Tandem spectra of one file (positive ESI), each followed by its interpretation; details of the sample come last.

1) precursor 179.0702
small, ≤ 10 % | 89.060	102.950	118.038	119.033	123.079	133.059	135.107	151.113	161.039	172.938	172.951	177.105
medium, 10–30 % | 91.054 [C7H7+ (loss of C3H4O3)]	105.071	161.059 [C10H9O2+ (loss of H2O)]
large, > 30 % | 147.044 [C9H7O2+ (loss of CH4O)]	179.071 [C10H11O3+ (precursor)]
Assignment: Likely formula C10H10O3 ([M+H]+, ion C10H11O3+). Retention time: 2.9 min.
Candidates for C10H10O3 [M+H]+, with the chance of each: Methyl 4-hydroxycinnamate, COC(=O)C=Cc1ccc(O)cc1: 0.13; Coniferyl aldehyde, COc1cc(C=CC=O)ccc1O: 0.08; 3-methoxy-5-methyl-3H-2-benzofuran-1-one, COC1OC(=O)c2ccc(C)cc21: 0.04; other: 0.75

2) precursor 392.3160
small, ≤ 10 % | 95.084	109.099	119.086	121.101 [C9H13+]	133.101 [C10H13+]	135.117 [C10H15+]	147.115	149.133 [C11H17+]	161.132 [C12H17+]	163.150	175.148 [C13H19+]	193.122 [C12H17O2+]	195.137 [C12H19O2+]	201.163 [C15H21+]	207.138 [C13H19O2+]	215.179 [C16H23+]	221.152 [C14H21O2+]	247.170 [C16H23O2+]	249.184 [C16H25O2+]	261.185 [C17H25O2+]	275.201 [C18H27O2+]	311.272 [C23H35+ (loss of CH7NO3)]	339.269 [C24H35O+ (loss of 2 H2O + NH3)]
medium, 10–30 % | 358.283	375.308
large, > 30 % | 357.278 [C24H37O2+ (loss of H2O + NH3)]	374.306 [C24H40NO2+ (loss of H2O)]	392.316 [C24H42NO3+ (precursor)]
Assignment: Composition C24H42NO3+; not identified further. Retention time: 4.2 min.

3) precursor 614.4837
small, ≤ 10 % | 85.102 [C6H13+]	87.044 [C4H7O2+]	90.060	97.100 [C7H13+]	111.118	113.133 [C8H17+]	117.089	127.150	128.151	131.070 [C6H11O3+]	177.114 [C11H15NO+•]	178.112	183.210 [C13H27+]	184.211	221.139 [C10H21O5+]	265.169	278.218	315.296	328.198	338.117	415.259	553.432 [C29H61O9+ (loss of C2H7NO)]	595.447	598.463
medium, 10–30 % | 89.060 [C4H9O2+]	133.084	597.456 [C31H65O10+ (loss of NH3)]
large, > 30 % | 614.484 [C31H68NO10+ (precursor)]
Assignment: Composition C31H68NO10+; not identified further. Retention time: 6.5 min.

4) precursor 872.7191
small, ≤ 10 % | 101.095	115.078	117.090 [C6H13O2+]	175.131	207.123 [C9H19O5+]	262.254	281.271	298.273 [C18H36NO2+]	389.256	447.292	505.329	535.242	593.280	674.648 [C44H84NO3+]	675.655	712.676 [C48H88O3+•]	737.496	795.550	869.141	869.655	870.609	872.710 [C50H98NO10+ (precursor)]
medium, 10–30 % | 280.262 [C18H34NO+]	692.654 [C44H86NO4+]	693.654 [C48H85O2+]	871.123
large, > 30 % | 710.664 [C44H88NO5+]	711.668
Assignment: Likely formula C50H97NO10 ([M+H]+, ion C50H98NO10+). Retention time: 9.2 min.

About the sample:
Species: Homo sapiens
MS platform: maXis
Sample metadata: material: feces
Study: Danone fermentation study
Accession: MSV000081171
